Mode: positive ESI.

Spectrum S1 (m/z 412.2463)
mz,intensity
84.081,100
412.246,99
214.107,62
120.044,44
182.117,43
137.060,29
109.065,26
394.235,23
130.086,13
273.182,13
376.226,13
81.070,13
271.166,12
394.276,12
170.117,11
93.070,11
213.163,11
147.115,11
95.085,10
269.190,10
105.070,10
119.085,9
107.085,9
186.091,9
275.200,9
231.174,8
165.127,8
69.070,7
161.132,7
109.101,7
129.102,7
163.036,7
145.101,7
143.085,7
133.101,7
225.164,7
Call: Ion formula C25H34NO4+; adduct and structure open. Retention 391 s.

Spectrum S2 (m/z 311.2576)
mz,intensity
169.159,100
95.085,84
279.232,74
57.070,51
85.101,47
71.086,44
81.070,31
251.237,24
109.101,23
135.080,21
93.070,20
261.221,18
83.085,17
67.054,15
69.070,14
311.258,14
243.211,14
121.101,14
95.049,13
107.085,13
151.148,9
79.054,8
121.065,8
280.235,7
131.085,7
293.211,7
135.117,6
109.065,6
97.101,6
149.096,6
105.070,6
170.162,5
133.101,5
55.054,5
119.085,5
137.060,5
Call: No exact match. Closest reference: 8-hydroxy-8-(3-octyloxiran-2-yl)octanoic acid, CCCCCCCCC1OC1C(O)CCCCCCC(=O)O ([M+H-H2O]+ 297.2424), shifted by +14.0157 (+CH2). That gives C19H35O3+. The scaffold is a hypothesis. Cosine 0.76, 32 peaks. Retention 428 s.

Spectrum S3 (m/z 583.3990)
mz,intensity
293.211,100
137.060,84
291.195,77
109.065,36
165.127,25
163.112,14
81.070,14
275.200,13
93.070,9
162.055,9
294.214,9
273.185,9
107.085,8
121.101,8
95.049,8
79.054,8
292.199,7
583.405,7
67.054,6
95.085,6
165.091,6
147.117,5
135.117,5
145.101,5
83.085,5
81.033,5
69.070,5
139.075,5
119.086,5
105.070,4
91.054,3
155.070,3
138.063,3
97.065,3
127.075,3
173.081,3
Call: Ion formula C36H55O6+; adduct and structure open. Retention 424 s.

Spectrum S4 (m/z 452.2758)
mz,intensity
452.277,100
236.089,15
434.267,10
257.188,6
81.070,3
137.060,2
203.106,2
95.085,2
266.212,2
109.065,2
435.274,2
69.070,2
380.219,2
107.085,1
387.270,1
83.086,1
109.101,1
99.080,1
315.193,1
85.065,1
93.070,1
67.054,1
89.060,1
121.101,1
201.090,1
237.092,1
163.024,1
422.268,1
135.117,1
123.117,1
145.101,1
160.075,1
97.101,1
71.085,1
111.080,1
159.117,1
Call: Likely formula C26H39NO4 ([M+Na]+, ion C26H39NNaO4+). Retention 399 s.

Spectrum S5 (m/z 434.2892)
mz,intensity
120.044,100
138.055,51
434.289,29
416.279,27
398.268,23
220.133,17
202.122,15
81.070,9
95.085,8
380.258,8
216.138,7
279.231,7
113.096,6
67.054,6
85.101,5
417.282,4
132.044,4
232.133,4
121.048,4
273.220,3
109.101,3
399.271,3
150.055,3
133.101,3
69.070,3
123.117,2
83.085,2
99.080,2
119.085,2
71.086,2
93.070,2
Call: Assigned ions: 416.279 C25H38NO4+, 398.268 C25H36NO3+, 138.055 C7H8NO2+, 120.044 C7H6NO+. Ion formula C25H40NO5+; adduct and structure open. Retention 410 s.

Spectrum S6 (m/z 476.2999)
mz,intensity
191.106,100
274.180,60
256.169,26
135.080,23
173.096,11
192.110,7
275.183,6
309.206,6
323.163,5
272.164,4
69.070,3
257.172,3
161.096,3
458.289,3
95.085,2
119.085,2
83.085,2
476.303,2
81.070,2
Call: Assigned ions: 274.180 C17H24NO2+, 256.169 C17H22NO+, 191.106 C12H15O2+. Ion formula C27H42NO6+; adduct and structure open. Retention 405 s.

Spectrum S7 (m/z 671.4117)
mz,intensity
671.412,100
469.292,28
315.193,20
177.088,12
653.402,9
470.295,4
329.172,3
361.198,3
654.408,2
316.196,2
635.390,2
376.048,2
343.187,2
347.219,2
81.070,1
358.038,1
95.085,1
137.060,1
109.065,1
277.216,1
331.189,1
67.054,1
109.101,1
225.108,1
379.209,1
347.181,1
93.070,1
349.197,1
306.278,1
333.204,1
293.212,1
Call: Likely formula C37H60O9 ([M+Na]+, ion C37H60NaO9+). Retention 425 s.

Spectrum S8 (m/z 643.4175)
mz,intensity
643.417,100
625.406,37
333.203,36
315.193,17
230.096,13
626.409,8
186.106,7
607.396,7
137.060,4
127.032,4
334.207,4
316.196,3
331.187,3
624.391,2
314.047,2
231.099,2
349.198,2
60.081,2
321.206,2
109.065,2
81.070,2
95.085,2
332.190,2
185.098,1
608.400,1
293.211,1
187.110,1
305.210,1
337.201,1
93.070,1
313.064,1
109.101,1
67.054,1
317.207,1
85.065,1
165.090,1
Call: Ion formula C36H60NaO8+; adduct and structure open. Retention 389 s.

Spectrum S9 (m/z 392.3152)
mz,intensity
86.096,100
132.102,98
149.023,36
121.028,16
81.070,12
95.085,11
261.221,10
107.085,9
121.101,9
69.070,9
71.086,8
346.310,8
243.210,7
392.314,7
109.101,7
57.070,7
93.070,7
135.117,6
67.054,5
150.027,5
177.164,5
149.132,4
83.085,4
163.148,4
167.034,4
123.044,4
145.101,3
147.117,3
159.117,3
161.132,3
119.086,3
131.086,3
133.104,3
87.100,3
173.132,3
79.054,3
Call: [M+H]+ of FA 18:3 amide of leucine, C24H41NO3; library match, given at the level the spectrum supports. Double-bond position and branching are not determined. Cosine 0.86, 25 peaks. Retention 402 s.

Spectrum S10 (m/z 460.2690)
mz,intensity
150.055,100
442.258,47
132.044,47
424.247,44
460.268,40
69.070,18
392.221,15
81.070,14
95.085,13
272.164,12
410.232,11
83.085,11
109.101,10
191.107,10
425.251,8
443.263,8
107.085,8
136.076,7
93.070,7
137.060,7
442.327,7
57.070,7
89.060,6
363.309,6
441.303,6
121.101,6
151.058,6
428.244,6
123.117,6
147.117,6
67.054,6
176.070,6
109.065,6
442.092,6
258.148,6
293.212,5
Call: Ion formula C26H38NO6+; adduct and structure open. Retention 389 s.

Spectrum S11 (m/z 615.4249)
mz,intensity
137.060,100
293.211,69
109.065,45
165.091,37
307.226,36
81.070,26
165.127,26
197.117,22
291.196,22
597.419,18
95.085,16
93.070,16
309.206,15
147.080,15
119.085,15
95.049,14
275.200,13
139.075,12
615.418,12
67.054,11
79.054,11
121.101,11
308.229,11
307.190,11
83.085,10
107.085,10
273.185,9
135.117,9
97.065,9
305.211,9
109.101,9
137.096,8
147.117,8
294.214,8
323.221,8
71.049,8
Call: Fragments: 293.211 C18H29O3+, 137.060 C8H9O2+. Ion formula C37H59O7+; adduct and structure open. Retention 407 s.

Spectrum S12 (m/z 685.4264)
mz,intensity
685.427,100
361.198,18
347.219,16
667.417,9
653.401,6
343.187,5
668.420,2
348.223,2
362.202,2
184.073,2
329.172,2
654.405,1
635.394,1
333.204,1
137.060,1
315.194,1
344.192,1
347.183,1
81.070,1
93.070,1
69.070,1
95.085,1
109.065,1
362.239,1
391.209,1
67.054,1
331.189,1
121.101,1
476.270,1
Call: Peaks explained: 361.198 C19H30NaO5+, 347.219 C19H32NaO4+. Likely formula C38H62O9 ([M+Na]+, ion C38H62NaO9+). Retention 432 s.

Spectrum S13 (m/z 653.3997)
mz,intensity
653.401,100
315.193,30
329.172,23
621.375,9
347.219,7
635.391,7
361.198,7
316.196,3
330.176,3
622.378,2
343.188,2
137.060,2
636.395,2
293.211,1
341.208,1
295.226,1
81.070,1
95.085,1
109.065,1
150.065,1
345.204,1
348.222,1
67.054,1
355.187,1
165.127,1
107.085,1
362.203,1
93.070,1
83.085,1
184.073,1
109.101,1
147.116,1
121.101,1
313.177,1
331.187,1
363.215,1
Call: Likely formula C37H58O8 ([M+Na]+, ion C37H58NaO8+). Retention 410 s.

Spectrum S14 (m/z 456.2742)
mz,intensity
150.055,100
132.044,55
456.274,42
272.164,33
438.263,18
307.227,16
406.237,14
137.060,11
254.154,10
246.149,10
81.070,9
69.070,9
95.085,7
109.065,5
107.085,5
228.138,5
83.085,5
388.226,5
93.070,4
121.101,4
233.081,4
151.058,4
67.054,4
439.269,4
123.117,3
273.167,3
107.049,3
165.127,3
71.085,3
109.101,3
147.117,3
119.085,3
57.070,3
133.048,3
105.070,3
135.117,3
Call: Ion formula C27H38NO5+; adduct and structure open. Retention 414 s.

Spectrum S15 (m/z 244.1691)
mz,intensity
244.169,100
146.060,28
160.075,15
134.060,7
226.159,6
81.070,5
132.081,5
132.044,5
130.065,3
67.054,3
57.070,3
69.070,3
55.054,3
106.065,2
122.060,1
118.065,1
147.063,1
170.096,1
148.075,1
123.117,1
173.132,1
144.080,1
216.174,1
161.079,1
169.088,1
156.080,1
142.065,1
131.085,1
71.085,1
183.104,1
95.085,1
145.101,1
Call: Ion formula C16H22NO+; adduct and structure open. Retention 418 s.

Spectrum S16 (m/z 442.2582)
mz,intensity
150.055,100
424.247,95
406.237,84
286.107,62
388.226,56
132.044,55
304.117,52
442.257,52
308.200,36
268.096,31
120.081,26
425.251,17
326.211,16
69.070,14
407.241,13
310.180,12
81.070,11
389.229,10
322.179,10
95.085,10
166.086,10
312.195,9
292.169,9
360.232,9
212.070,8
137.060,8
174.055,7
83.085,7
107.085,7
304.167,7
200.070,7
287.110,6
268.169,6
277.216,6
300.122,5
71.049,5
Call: Fragments: 424.247 C26H34NO4+, 406.237 C26H32NO3+, 286.107 C16H16NO4+, 150.055 C8H8NO2+. Ion formula C26H36NO5+; adduct and structure open. Retention 418 s.

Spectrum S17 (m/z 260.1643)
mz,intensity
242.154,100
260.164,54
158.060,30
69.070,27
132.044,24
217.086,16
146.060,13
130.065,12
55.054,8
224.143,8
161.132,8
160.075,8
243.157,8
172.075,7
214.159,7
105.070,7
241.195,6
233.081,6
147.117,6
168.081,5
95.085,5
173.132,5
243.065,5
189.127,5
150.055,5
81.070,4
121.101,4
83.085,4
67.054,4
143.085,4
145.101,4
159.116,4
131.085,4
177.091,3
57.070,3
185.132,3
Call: Fragments: 242.154 C16H20NO+, 158.060 C10H8NO+, 132.044 C8H6NO+, 69.070 C5H9+. Ion formula C16H22NO2+; adduct and structure open. Retention 401 s.

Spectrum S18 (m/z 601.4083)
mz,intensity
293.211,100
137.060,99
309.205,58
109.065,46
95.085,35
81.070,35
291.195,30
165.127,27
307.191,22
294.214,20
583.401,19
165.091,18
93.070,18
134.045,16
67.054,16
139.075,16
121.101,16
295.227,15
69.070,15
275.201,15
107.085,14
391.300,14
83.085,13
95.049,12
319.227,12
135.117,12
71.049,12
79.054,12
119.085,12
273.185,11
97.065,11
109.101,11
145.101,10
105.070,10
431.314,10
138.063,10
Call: Best ion formula, uncertain: C36H57O7+. Retention 398 s.

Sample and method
Organism or sample type: Alternaria
Mass spectrometer: Q Exactive
Preparation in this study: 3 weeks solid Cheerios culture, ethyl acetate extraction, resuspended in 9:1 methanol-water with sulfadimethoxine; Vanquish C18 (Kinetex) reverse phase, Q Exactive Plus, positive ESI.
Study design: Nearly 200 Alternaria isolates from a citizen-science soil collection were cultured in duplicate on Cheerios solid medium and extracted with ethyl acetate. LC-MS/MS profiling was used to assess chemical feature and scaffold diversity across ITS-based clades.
Extract: ethyl acetate
Method: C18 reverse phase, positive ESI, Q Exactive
Material: fungal culture extract
Time: 3 weeks
Data set: Chemical and Genetic Fungal Diversity
